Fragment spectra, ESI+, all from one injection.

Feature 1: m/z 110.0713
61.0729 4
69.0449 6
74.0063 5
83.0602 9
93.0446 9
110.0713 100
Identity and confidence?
Ion formula C5H8N3+; adduct and structure open. Confidence 1.00. tR 3.3 min.
Fragment ions: 69.0449 C3H5N2+ (loss of C2H3N); 83.0602 C4H7N2+ (loss of HCN); 93.0446 C5H5N2+ (loss of NH3); 110.0713 C5H8N3+ precursor

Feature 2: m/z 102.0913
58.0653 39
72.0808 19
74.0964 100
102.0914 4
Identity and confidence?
Ion formula C5H12NO+; adduct and structure open. Confidence 0.94. tR 3.3 min.
Fragment ions: 58.0653 C3H8N+ (loss of C2H4O); 72.0808 C4H10N+ (loss of CH2O); 74.0964 C4H12N+ (loss of CO); 102.0914 C5H12NO+ precursor

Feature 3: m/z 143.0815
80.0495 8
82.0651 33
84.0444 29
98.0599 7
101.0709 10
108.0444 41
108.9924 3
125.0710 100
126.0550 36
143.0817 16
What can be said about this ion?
Likely formula C6H10N2O2 ([M+H]+, ion C6H11N2O2+). Confidence 0.97. tR 3.3 min.
Fragment ions: 80.0495 C5H6N+ (loss of CH5NO2); 82.0651 C5H8N+ (loss of CH3NO2); 84.0444 C4H6NO+ (loss of C2H5NO); 98.0599 C5H8NO+ (loss of CH3NO); 101.0709 C4H9N2O+ (loss of C2H2O); 108.0444 C6H6NO+ (loss of H2O + NH3); 125.0710 C6H9N2O+ (loss of H2O); 126.0550 C6H8NO2+ (loss of NH3); 143.0817 C6H11N2O2+ precursor

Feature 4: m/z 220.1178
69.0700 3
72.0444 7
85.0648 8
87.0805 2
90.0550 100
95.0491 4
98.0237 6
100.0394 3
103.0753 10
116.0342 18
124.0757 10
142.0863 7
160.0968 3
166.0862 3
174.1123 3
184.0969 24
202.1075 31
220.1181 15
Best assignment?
Level 2: pantothenic acid | C9H17NO5 | [M+H]+ | CC(C)(CO)C(O)C(=O)NCCC(=O)O. tR 3.3 min.
Fragment ions: 69.0700 C5H9+; 72.0444 C3H6NO+; 85.0648 C5H9O+; 87.0805 C5H11O+; 90.0550 C3H8NO2+; 95.0491 C6H7O+; 98.0237 C4H4NO2+; 100.0394 C4H6NO2+; 103.0753 C5H11O2+; 116.0342 C4H6NO3+; 124.0757 C7H10NO+ (loss of C2H8O4); 142.0863 C7H12NO2+ (loss of C2H6O3); 160.0968 C7H14NO3+ (loss of C2H4O2); 166.0862 C9H12NO2+ (loss of 3 H2O); 174.1123 C8H16NO3+ (loss of CH2O2); 184.0969 C9H14NO3+ (loss of 2 H2O); 202.1075 C9H16NO4+ (loss of H2O); 220.1181 C9H18NO5+ precursor

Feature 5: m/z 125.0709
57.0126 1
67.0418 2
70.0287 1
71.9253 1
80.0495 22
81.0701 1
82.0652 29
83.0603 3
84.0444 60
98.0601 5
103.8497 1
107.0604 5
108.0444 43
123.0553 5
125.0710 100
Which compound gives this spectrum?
Ion formula C6H9N2O+; adduct and structure open. Confidence 1.00. tR 3.3 min.
Fragment ions: 80.0495 C5H6N+ (loss of CH3NO); 82.0652 C5H8N+ (loss of HNCO); 83.0603 C4H7N2+ (loss of C2H2O); 84.0444 C4H6NO+ (loss of C2H3N); 98.0601 C5H8NO+ (loss of HCN); 107.0604 C6H7N2+ (loss of H2O); 108.0444 C6H6NO+ (loss of NH3); 125.0710 C6H9N2O+ precursor

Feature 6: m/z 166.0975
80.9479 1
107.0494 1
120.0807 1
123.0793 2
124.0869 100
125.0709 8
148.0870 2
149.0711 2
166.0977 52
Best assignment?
Likely formula C8H11N3O ([M+H]+, ion C8H12N3O+). Likely class: Organonitrogen compounds. Confidence 0.99. tR 3.3 min.
Chance of each structure for C8H11N3O [M+H]+: N-(4,6-dimethylpyrimidin-2-yl)acetamide, CC(=O)Nc1nc(C)cc(C)n1 (0.05); N-(2,5-dimethylpyrimidin-4-yl)acetamide, CC(=O)Nc1nc(C)ncc1C (in silico) (0.05); not listed (0.90)
Fragment ions: 124.0869 C6H10N3+ (loss of C2H2O); 125.0709 C6H9N2O+ (loss of C2H3N); 166.0977 C8H12N3O+ precursor

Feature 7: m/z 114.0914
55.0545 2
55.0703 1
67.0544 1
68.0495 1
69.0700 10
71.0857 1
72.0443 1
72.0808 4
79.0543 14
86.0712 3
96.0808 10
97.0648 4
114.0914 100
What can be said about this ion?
Ion formula C6H12NO+; adduct and structure open. Confidence 1.00. tR 3.4 min.
Fragment ions: 55.0545 C4H7+ (loss of C2H5NO); 67.0544 C5H7+ (loss of CH5NO); 68.0495 C4H6N+ (loss of C2H6O); 69.0700 C5H9+ (loss of CH3NO); 71.0857 C5H11+ (loss of HNCO); 72.0443 C3H6NO+ (loss of C3H6); 72.0808 C4H10N+ (loss of C2H2O); 79.0543 C6H7+ (loss of H2O + NH3); 96.0808 C6H10N+ (loss of H2O); 97.0648 C6H9O+ (loss of NH3); 114.0914 C6H12NO+ precursor

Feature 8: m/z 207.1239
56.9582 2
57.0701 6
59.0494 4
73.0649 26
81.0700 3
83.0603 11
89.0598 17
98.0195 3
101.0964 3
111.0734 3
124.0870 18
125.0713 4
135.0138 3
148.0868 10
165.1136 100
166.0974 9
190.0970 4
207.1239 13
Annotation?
Ion formula C10H15N4O+; adduct and structure open. Confidence 0.99. tR 3.4 min.
Fragment ions: 57.0701 C4H9+; 59.0494 C3H7O+; 73.0649 C4H9O+; 83.0603 C4H7N2+; 124.0870 C6H10N3+ (loss of C4H5NO); 148.0868 C8H10N3+ (loss of C2H5NO); 165.1136 C8H13N4+ (loss of C2H2O); 166.0974 C8H12N3O+ (loss of C2H3N); 207.1239 C10H15N4O+ precursor

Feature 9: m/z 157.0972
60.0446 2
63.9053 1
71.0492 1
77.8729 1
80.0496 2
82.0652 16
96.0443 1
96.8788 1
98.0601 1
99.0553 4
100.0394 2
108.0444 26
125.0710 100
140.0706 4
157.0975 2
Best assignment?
Likely formula C7H12N2O2 ([M+H]+, ion C7H13N2O2+). Confidence 0.86. tR 3.4 min.
Fragment ions: 82.0652 C5H8N+ (loss of C2H5NO2); 108.0444 C6H6NO+ (loss of CH7NO); 125.0710 C6H9N2O+ (loss of CH4O); 157.0975 C7H13N2O2+ precursor

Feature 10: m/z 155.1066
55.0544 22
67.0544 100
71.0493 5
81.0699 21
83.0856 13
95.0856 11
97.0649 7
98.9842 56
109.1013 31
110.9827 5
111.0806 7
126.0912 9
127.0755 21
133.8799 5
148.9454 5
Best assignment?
Likely formula C9H14O2 ([M+H]+, ion C9H15O2+). Confidence 0.94. tR 3.4 min.
Fragment ions: 55.0544 C4H7+; 67.0544 C5H7+ (loss of C4H8O2); 71.0493 C4H7O+ (loss of C5H8O); 81.0699 C6H9+ (loss of C3H6O2); 83.0856 C6H11+ (loss of C3H4O2); 95.0856 C7H11+ (loss of C2H4O2); 97.0649 C6H9O+ (loss of C3H6O); 109.1013 C8H13+ (loss of CH2O2); 111.0806 C7H11O+ (loss of C2H4O); 127.0755 C7H11O2+ (loss of C2H4)

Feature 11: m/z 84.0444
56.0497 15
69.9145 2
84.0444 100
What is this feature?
Ion formula C4H6NO+; adduct and structure open. May be an in-source fragment. Confidence 0.98. tR 3.4 min.
Fragment ions: 56.0497 C3H6N+ (loss of CO); 84.0444 C4H6NO+ precursor

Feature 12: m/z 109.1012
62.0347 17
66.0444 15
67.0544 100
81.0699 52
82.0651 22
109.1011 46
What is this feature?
Ion formula C8H13+; adduct and structure open. Confidence 0.99. tR 3.4 min.
Fragment ions: 67.0544 C5H7+ (loss of C3H6); 81.0699 C6H9+ (loss of C2H4); 109.1011 C8H13+ precursor

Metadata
Organism: Komagataella phaffii
Acquired on: Q Exactive HF
Study design: Untargeted HILIC LC-MS/MS metabolomics of the yeast Komagataella phaffii, acquired in positive ion mode on a Q Exactive HF. The dataset holds a single run and supports no comparison between groups.
Sample: method: HILIC BEH Amide, positive mode, Q Exactive HF, ddMS2
Project: Komagataella phaffii metabolites BEH Amide 10mM HCOONH4 17min
Keywords: yeast, HILIC, metabolites
MassIVE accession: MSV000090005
